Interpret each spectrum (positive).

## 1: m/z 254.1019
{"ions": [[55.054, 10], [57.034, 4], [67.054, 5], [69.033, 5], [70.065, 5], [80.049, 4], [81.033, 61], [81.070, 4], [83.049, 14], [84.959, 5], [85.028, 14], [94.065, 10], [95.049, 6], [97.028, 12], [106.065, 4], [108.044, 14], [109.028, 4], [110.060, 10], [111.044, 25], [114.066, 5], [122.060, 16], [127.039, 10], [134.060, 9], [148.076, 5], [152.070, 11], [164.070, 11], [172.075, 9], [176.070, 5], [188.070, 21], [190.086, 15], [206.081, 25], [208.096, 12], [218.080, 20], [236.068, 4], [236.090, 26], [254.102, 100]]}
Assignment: The ion is C12H16NO5+. Estimated probability 0.99. Retention 365 s.
Peak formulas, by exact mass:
- 254.102 precursor
- 236.090 C12H14NO4+ (H2O lost)
- 218.080 C12H12NO3+ (2 H2O lost)
- 208.096 C11H14NO3+ (CH2O2 lost)
- 206.081 C11H12NO3+ (CH4O2 lost)
- 190.086 C11H12NO2+ (CH2O2 + H2O lost)
- 188.070 C11H10NO2+ (CH6O3 lost)
- 176.070 C10H10NO2+ (C2H6O3 lost)
- 172.075 C11H10NO+ (CH6O4 lost)
- 164.070 C9H10NO2+ (C3H6O3 lost)
- 152.070 C8H10NO2+
- 148.076 C9H10NO+
- 134.060 C8H8NO+
- 127.039 C6H7O3+
- 122.060 C7H8NO+
- 111.044 C6H7O2+
- 110.060 C6H8NO+
- 109.028 C6H5O2+
- 108.044 C6H6NO+
- 106.065 C7H8N+
- 97.028 C5H5O2+
- 95.049 C6H7O+
- 94.065 C6H8N+
- 85.028 C4H5O2+
- 83.049 C5H7O+
- 81.070 C6H9+
- 81.033 C5H5O+
- 80.049 C5H6N+
- 70.065 C4H8N+
- 69.033 C4H5O+
- 67.054 C5H7+
- 57.034 C3H5O+
- 55.054 C4H7+
Candidates, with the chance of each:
- O=C(CNc1ccc(O)cc1)C(O)C(O)C(O)CO as [M+H-H2O]+ (in silico) (7%)
- O=Cc1ccc2n1CC1(CC(O)C(O)CO1)OC2 as [M+H]+ (5%)
- none of these (88%)

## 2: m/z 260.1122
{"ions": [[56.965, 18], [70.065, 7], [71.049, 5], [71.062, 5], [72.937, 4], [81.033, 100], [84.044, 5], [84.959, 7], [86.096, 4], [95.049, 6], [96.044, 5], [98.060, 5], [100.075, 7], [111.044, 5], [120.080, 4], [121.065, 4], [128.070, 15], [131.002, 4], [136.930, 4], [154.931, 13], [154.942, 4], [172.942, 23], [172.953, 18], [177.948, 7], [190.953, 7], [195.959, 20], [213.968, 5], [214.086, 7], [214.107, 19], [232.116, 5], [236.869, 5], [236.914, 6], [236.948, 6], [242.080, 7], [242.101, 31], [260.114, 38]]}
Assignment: The ion is C11H18NO6+. Estimated probability 0.91. Retention 367 s.
Peak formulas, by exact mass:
- 260.114 precursor
- 242.101 C11H16NO5+ (H2O lost)
- 232.116 C10H18NO5+ (CO lost)
- 214.107 C10H16NO4+ (CH2O2 lost)
- 128.070 C6H10NO2+
- 111.044 C6H7O2+
- 100.075 C5H10NO+
- 98.060 C5H8NO+
- 96.044 C5H6NO+
- 95.049 C6H7O+
- 84.044 C4H6NO+
- 81.033 C5H5O+
- 71.049 C4H7O+
- 70.065 C4H8N+

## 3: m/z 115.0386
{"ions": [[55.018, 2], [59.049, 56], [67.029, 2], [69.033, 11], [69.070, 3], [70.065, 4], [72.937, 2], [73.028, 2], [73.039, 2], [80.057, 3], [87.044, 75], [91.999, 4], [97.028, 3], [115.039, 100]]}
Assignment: The ion is C5H7O3+. Possibly formed in the source. Estimated probability 1.00. Retention 369 s.
Peak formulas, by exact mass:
- 115.039 precursor
- 87.044 C4H7O2+ (CO lost)
- 69.033 C4H5O+ (CH2O2 lost)
- 59.049 C3H7O+ (C2O2 lost)

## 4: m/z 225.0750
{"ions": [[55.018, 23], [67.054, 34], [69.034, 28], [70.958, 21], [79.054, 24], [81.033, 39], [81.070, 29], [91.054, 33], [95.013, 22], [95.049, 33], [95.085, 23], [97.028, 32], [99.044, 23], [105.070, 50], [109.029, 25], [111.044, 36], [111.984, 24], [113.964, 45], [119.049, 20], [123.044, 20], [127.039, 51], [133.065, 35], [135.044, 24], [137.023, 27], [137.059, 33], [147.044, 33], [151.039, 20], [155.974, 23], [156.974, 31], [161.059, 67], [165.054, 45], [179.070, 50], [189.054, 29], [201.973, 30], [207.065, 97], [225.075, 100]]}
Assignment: The ion is C11H13O5+. Estimated probability 0.99. Retention 372 s.
Peak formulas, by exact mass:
- 225.075 precursor
- 207.065 C11H11O4+ (H2O lost)
- 189.054 C11H9O3+ (2 H2O lost)
- 179.070 C10H11O3+ (CH2O2 lost)
- 165.054 C9H9O3+ (C2H4O2 lost)
- 161.059 C10H9O2+ (CH2O2 + H2O lost)
- 151.039 C8H7O3+ (C3H6O2 lost)
- 147.044 C9H7O2+ (C2H6O3 lost)
- 137.059 C8H9O2+ (C3H4O3 lost)
- 137.023 C7H5O3+ (C4H8O2 lost)
- 135.044 C8H7O2+ (C3H6O3 lost)
- 133.065 C9H9O+ (C2H4O4 lost)
- 127.039 C6H7O3+ (C5H6O2 lost)
- 123.044 C7H7O2+
- 119.049 C8H7O+
- 111.044 C6H7O2+
- 109.029 C6H5O2+
- 105.070 C8H9+
- 99.044 C5H7O2+
- 97.028 C5H5O2+
- 95.085 C7H11+
- 95.049 C6H7O+
- 95.013 C5H3O2+
- 91.054 C7H7+
- 81.070 C6H9+
- 81.033 C5H5O+
- 79.054 C6H7+
- 69.034 C4H5O+
- 67.054 C5H7+
- 55.018 C3H3O+
Candidates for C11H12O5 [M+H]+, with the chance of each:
- Trinexapac, O=C1CC(C(=O)O)CC(=O)C1=C(O)C1CC1 (9%)
- Massarilactone H, C=C1OC(=O)C2=C1OC(C=CC)C(O)C2O (4%)
- none of these (87%)

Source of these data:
Sample origin: Mus musculus
MS platform: Q Exactive
This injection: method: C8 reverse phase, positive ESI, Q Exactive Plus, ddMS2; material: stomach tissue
Study: Mice GIMap Stomach Positive
Accession: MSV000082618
